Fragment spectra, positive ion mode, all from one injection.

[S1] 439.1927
79.055 35 C6H7+
81.071 46
87.045 29 C4H7O2+
89.060 61 C4H9O2+
91.055 29 C7H7+
93.070 60 C7H9+
95.086 46 C7H11+
105.070 38 C8H9+
107.086 66 C8H11+
117.070 32 C9H9+
119.086 59 C9H11+
121.101 51 C9H13+
131.086 48 C10H11+
133.086 36
133.101 62
135.117 68 C10H15+
159.117 247 C12H15+
160.120 43
177.127 207 C12H17O+
178.131 31
237.149 67 C14H21O3+
259.130 115 C14H20NaO3+
319.151 293 C16H24NaO5+
320.154 64
379.172 593 C18H28NaO7+ (loss of C2H4O2)
380.175 159
381.184 36
439.192 999 C20H32NaO9+ precursor
Result: Ion C20H32NaO9+, likely [M+Na]+ of C20H32O9; structure open. Confidence 0.96. Retention time: 4.4 min.

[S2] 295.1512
79.055 19
81.070 47 C6H9+
83.050 35
93.070 34
95.086 64 C7H11+
105.070 28
107.086 42 C8H11+
109.101 28
119.086 21
121.101 28
123.081 24
129.055 14
131.086 17
133.065 999 C9H9O+
133.101 24
135.117 44 C10H15+
151.075 28
153.127 99 C10H17O+
159.117 22
171.138 27
175.110 23
177.127 43 C12H17O+
235.130 329 C12H20NaO3+ (loss of C2H4O2)
236.133 53
237.149 15
279.122 35
279.231 40
295.151 571 C14H24NaO5+ precursor
Result: Ion C14H24NaO5+, likely [M+Na]+ of C14H24O5; structure open. This ion alone may not settle the call. Confidence 0.91. Retention time: 4.4 min.

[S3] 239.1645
79.055 274 C6H7+
81.070 310 C6H9+
85.065 64 C5H9O+
89.060 161
91.055 143 C7H7+
93.070 473 C7H9+
95.049 156 C6H7O+
95.086 999 C7H11+
96.089 79
97.065 75 C6H9O+
99.081 68 C6H11O+
105.034 169 C7H5O+
105.070 223 C8H9+
107.086 237 C8H11+
109.101 203 C8H13+
119.086 263 C9H11+
121.101 591 C9H13+
122.105 63
123.080 146 C8H11O+
125.097 65 C8H13O+
133.086 75
133.101 149
135.117 331 C10H15+
137.096 96 C9H13O+
161.132 321 C12H17+ (loss of C2H6O3)
179.143 258 C12H19O+ (loss of C2H4O2)
180.147 58
239.164 167 C14H23O3+ precursor
Result: Composition C14H23O3+; not identified further. Confidence 0.99. Retention time: 4.4 min.

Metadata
Source: Homo sapiens
Acquired on: Q Exactive
Preparation in this study: Dry skin swabs extracted and analysed by LC-MS on a Q Exactive; injection and extraction blanks included.
Sample: clinical group: pre rupture; time: 2 days since placement; material: skin swab, left hip (dry swab)
Title: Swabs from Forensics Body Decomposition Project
